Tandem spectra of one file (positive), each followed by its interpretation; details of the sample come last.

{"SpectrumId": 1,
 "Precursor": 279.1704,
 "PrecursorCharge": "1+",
 "peaks": [[77.0364, 84], [98.9762, 120], [103.0550, 310, "C8H7+"], [105.0703, 80, "C8H9+"], [109.1026, 98], [118.0681, 81], [120.0809, 1000, "C8H10N+"], [121.0842, 154], [126.0537, 80], [140.0024, 81], [177.0783, 90], [195.1422, 81], [219.0899, 83], [250.8356, 81]]}
ID: Ion C15H23N2O3+, likely [M+H]+ of C15H22N2O3; structure open. Class: Carboxylic acids and derivatives. (p = 0.94). tR 202 s.

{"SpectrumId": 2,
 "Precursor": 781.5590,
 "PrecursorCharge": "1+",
 "peaks": [[133.1028, 65], [159.1174, 75, "C12H15+"], [161.1315, 67], [221.1512, 52], [281.1906, 59, "C20H25O+"], [319.2418, 93, "C24H31+"], [337.2520, 526, "C24H33O+"], [338.2520, 208], [355.2625, 1000, "C24H35O2+"], [356.2656, 302], [357.2783, 282, "C24H37O2+"], [373.2711, 211], [374.2783, 118], [447.2415, 83]]}
ID: The ion is C48H77O8+. Class: Steroids and steroid derivatives. (p = 1.00). tR 346 s.
Chance of each structure for C24H38O4 [2M+H]+: 7alpha-hydroxy-3-oxo-5beta-cholan-24-oate, CC(CCC(=O)O)C1CCC2C3C(O)CC4CC(=O)CCC4(C)C3CCC12C: 18% | 12alpha-hydroxy-3-oxo-5beta-cholan-24-oate, CC(CCC(=O)O)C1CCC2C3CCC4CC(=O)CCC4(C)C3CC(O)C12C: 10% | something else: 72%

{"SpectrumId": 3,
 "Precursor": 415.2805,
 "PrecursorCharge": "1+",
 "peaks": [[119.0857, 57], [121.1008, 32, "C9H13+"], [133.1010, 38, "C10H13+"], [147.1192, 31], [149.1320, 29, "C11H17+"], [161.1311, 35], [175.1474, 30, "C13H19+"], [195.1358, 26, "C10H20NaO2+"], [215.1791, 28, "C16H23+"], [221.1529, 35, "C14H21O2+"], [357.2768, 115, "C22H38NaO2+ (C2H2O2 lost)"], [358.2809, 31], [413.2318, 26], [415.2811, 1000, "C24H40NaO4+ precursor"]]}
ID: Level 3: C24H40O4 | [M+Na]+ | ChenoDeoxyCholic acid or isomer | CC(CCC(=O)O)C1CCC2C3C(O)CC4CC(O)CCC4(C)C3CCC12C Could also be CC(CCC(=O)O)C1CCC2C3CCC4C(O)C(O)CCC4(C)C3CCC12C. tR 372 s.

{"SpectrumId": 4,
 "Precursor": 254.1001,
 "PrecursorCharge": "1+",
 "peaks": [[87.0447, 1000, "C4H7O2+"], [103.0523, 62], [112.0755, 175, "C6H10NO+"], [115.9583, 49], [122.0766, 53], [124.0395, 50, "C6H6NO2+"], [129.1055, 49], [131.0487, 45, "C9H7O+"], [144.0516, 50], [158.0691, 43], [166.9080, 50], [172.0971, 517, "C8H14NO3+ (C2H3NaO2 lost)"], [173.0990, 82], [196.1238, 53]]}
ID: The ion is C10H17NNaO5+. This ion alone may not settle the call. (p = 0.94). tR 182 s.

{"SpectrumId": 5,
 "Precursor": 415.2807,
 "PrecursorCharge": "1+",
 "peaks": [[105.0711, 326], [119.0855, 303, "C9H11+"], [121.1007, 332, "C9H13+"], [135.1166, 600, "C10H15+"], [147.1163, 548, "C11H15+"], [149.1316, 385], [161.1331, 1000, "C12H17+"], [163.1457, 312], [175.1494, 358], [201.1635, 301, "C15H21+"], [215.1782, 345], [261.1829, 323, "C15H26NaO2+"], [357.2773, 923, "C22H38NaO2+ (C2H2O2 lost)"], [358.2781, 443]]}
ID: The ion is C24H40NaO4+. (p = 1.00). tR 334 s.

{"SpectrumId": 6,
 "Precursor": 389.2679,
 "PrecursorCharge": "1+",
 "peaks": [[133.1012, 292, "C10H13+"], [145.1019, 325, "C11H13+"], [147.1168, 727, "C11H15+"], [197.1314, 268], [199.1471, 243], [201.1645, 214, "C15H21+"], [211.1472, 258], [213.1645, 327, "C16H21+"], [307.2406, 263], [325.2524, 1000, "C23H33O+ (CH2O2 + H2O lost)"], [326.2560, 198], [335.2357, 247, "C24H31O+ (3 H2O lost)"], [353.2435, 243], [371.2574, 266, "C24H35O3+ (H2O lost)"]]}
ID: The ion is C24H37O4+. Class: Steroids and steroid derivatives. (p = 1.00). tR 358 s.

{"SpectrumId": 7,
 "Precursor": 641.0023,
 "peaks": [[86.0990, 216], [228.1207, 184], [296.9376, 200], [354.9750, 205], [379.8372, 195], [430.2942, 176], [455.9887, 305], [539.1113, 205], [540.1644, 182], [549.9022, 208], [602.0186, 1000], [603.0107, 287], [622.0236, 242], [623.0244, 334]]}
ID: Unknown. tR 269 s.

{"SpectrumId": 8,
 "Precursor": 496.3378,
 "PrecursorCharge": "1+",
 "peaks": [[104.1083, 258], [131.0056, 64], [166.0603, 127], [169.0158, 59], [172.0980, 76, "C8H14NO3+"], [184.0741, 1000, "C5H15NO4P+"], [185.0760, 72], [209.9178, 60], [288.9550, 63], [313.2726, 80, "C19H37O3+"], [381.8474, 64], [419.5124, 66], [478.3271, 147], [496.3409, 94, "C24H51NO7P+ precursor"]]}
ID: LPC 16:0, C24H50NO7P, [M+H]+; lysophosphatidylcholine by its class-specific fragments. Branching and the place of the chain on the backbone are not determined. tR 398 s.

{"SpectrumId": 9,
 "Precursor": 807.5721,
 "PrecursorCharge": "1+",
 "peaks": [[357.2751, 51, "C22H38NaO2+"], [358.2806, 32], [413.2667, 162, "C24H38NaO4+"], [414.2729, 57], [415.2810, 1000, "C24H40NaO4+"], [415.3816, 33], [416.2832, 320], [417.2899, 36], [433.2911, 212], [434.2943, 71], [449.2551, 25], [458.2544, 23], [608.9415, 25], [616.6505, 28]]}
ID: The ion is C48H80NaO8+. (p = 1.00). tR 373 s.

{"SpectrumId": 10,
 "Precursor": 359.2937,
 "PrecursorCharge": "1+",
 "peaks": [[93.0706, 328, "C7H9+"], [95.0860, 467, "C7H11+"], [105.0724, 242], [107.0852, 565, "C8H11+"], [109.1016, 433, "C8H13+"], [121.1011, 1000, "C9H13+"], [123.1174, 244, "C9H15+"], [135.1175, 990, "C10H15+"], [147.1183, 308], [149.1326, 686, "C11H17+"], [163.1460, 547], [189.1653, 312], [195.1363, 253], [203.1792, 348, "C15H23+"]]}
ID: The ion is C24H39O2+. Class: Steroids and steroid derivatives. (p = 1.00). tR 432 s.

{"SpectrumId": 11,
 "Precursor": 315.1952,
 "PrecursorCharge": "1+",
 "peaks": [[145.0654, 81, "C10H9O+"], [157.0650, 114, "C11H9O+"], [171.0815, 221, "C12H11O+"], [171.1141, 68], [173.0966, 76, "C12H13O+"], [187.1112, 1000, "C13H15O+"], [188.1147, 131], [199.1123, 194, "C14H15O+"], [209.1321, 65, "C16H17+"], [213.1284, 132, "C15H17O+"], [214.1358, 60], [227.1426, 82, "C16H19O+ (C4H8O2 lost)"], [269.1888, 72], [315.1954, 112, "C20H27O3+ precursor"]]}
ID: Level 3: C20H26O3 | [M+H]+ | 1,4a-dimethyl-9-oxo-7-propan-2-yl-3,4,10,10a-tetrahydro-2H-phenanthrene-1-carboxylic acid or isomer | CC(C)c1ccc2c(c1)C(=O)CC1C(C)(C(=O)O)CCCC21C. tR 392 s.

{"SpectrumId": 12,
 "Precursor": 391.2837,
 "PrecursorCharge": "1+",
 "peaks": [[105.0692, 220, "C8H9+"], [133.1011, 312, "C10H13+"], [135.1169, 157, "C10H15+"], [145.1016, 224, "C11H13+"], [147.1170, 159, "C11H15+"], [159.1167, 660, "C12H15+"], [161.1319, 290, "C12H17+"], [177.1272, 186, "C12H17O+"], [185.1329, 173, "C14H17+"], [199.1488, 289, "C15H19+"], [213.1634, 226, "C16H21+"], [337.2523, 226, "C24H33O+ (3 H2O lost)"], [355.2623, 1000, "C24H35O2+ (2 H2O lost)"], [373.2741, 236, "C24H37O3+ (H2O lost)"]]}
ID: Ion C24H39O4+, likely [M+H]+ of C24H38O4; structure open. Class: Steroids and steroid derivatives. (p = 0.80). tR 342 s.
Chance of each structure: CC(CCC(=O)O)C1CCC2C3CC(=O)C4CC(O)CCC4(C)C3CCC12C as [M+H]+: 16% | 3beta,7beta-Dihydroxychol-5-en-24-oic Acid, CC(CCC(=O)O)C1CCC2C3C(O)C=C4CC(O)CCC4(C)C3CCC12C as [M+H]+: 6% | Muricholic acid, CC(CCC(=O)O)C1CCC2C3C(O)C(O)C4CC(O)CCC4(C)C3CCC12C as [M+H-H2O]+: 4% | 12alpha-hydroxy-3-oxo-5beta-cholan-24-oate, CC(CCC(=O)O)C1CCC2C3CCC4CC(=O)CCC4(C)C3CC(O)C12C as [M+H]+: 4% | something else: 70%

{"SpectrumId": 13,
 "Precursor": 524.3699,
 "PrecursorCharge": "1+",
 "peaks": [[104.1074, 227, "C5H14NO+"], [105.1091, 145], [111.1180, 69], [124.9983, 103], [141.1057, 69], [163.1309, 67], [184.0740, 1000, "C5H15NO4P+"], [185.0751, 115], [208.0812, 108], [233.9016, 68], [297.0647, 91], [374.9788, 76], [521.3057, 81], [524.3687, 237, "C26H55NO7P+ precursor"]]}
ID: Fragments are those of a lysophosphatidylcholine. Mass fits LPC 18:0, C26H54NO7P, as [M+H]+. tR 437 s.

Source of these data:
Source: Rattus norvegicus
Acquired on: maXis
Method: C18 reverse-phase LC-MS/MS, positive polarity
Material: feces
Project: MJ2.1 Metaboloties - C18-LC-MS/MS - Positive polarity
